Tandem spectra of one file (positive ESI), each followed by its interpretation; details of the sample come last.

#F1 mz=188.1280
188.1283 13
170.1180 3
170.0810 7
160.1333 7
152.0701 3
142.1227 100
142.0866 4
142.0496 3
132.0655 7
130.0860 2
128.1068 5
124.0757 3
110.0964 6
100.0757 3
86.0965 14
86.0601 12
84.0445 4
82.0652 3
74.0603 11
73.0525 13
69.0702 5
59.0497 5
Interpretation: Level 3: related to the [M+H]+ ion of a known compound, CCC(=O)NC(C(=O)O)C(C)C, with +CH2 (+14.0157 Da). (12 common, 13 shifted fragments) Ion C9H18NO3+, neutral C9H17NO3. The link is tentative. RT 0.4 min.
Assigned peaks: 69.0702 C5H9+ | 74.0603 C3H8NO+ | 84.0445 C4H6NO+ | 86.0601 C4H8NO+ | 86.0965 C5H12N+ | 100.0757 C5H10NO+ (loss of C4H8O2) | 124.0757 C7H10NO+ (loss of C2H8O2) | 128.1068 C7H14NO+ (loss of C2H4O2) | 130.0860 C6H12NO2+ (loss of C3H6O) | 132.0655 C5H10NO3+ (loss of C4H8) | 142.0866 C7H12NO2+ (loss of C2H6O) | 142.1227 C8H16NO+ (loss of CH2O2) | 160.1333 C8H18NO2+ (loss of CO) | 170.1180 C9H16NO2+ (loss of H2O) | 188.1283 precursor

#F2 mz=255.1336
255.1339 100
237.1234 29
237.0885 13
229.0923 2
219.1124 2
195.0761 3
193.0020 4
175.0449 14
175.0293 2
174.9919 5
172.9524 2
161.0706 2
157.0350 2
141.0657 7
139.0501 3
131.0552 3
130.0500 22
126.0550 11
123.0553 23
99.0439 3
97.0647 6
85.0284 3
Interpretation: Tentative composition C12H19N2O4+. RT 0.4 min.
Assigned peaks: 85.0284 C4H5O2+ | 97.0647 C6H9O+ | 99.0439 C5H7O2+ | 123.0553 C6H7N2O+ | 126.0550 C6H8NO2+ | 130.0500 C5H8NO3+ | 139.0501 C6H7N2O2+ | 141.0657 C6H9N2O2+ | 161.0706 C9H9N2O+ (loss of C3H10O3) | 195.0761 C9H11N2O3+ (loss of C3H8O) | 219.1124 C12H15N2O2+ (loss of 2 H2O) | 237.1234 C12H17N2O3+ (loss of H2O) | 255.1339 precursor

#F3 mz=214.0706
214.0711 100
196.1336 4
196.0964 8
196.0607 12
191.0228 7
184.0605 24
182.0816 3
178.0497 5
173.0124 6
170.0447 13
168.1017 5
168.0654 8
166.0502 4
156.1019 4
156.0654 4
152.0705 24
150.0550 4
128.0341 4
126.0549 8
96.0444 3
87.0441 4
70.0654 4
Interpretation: The ion is C9H12NO5+. RT 0.4 min.
Assigned peaks: 70.0654 C4H8N+ | 87.0441 C4H7O2+ | 96.0444 C5H6NO+ | 126.0549 C6H8NO2+ (loss of C3H4O3) | 128.0341 C5H6NO3+ (loss of C4H6O2) | 150.0550 C8H8NO2+ (loss of CH2O2 + H2O) | 152.0705 C8H10NO2+ (loss of CH2O3) | 156.0654 C7H10NO3+ (loss of C2H2O2) | 166.0502 C8H8NO3+ (loss of CH4O2) | 168.0654 C8H10NO3+ (loss of CH2O2) | 170.0447 C7H8NO4+ (loss of C2H4O) | 178.0497 C9H8NO3+ (loss of 2 H2O) | 184.0605 C8H10NO4+ (loss of CH2O) | 196.0607 C9H10NO4+ (loss of H2O) | 214.0711 precursor

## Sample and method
Organism or sample type: Homo sapiens
Acquired on: Q Exactive
Method: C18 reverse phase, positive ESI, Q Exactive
Material: skin swab
Treatment: bacteriophage therapy with antibiotics
Extract: ethanol-water (1:1)
Time: day 1
Clinical group: Staphylococcus aureus device infection
Dataset: Bacteriophage
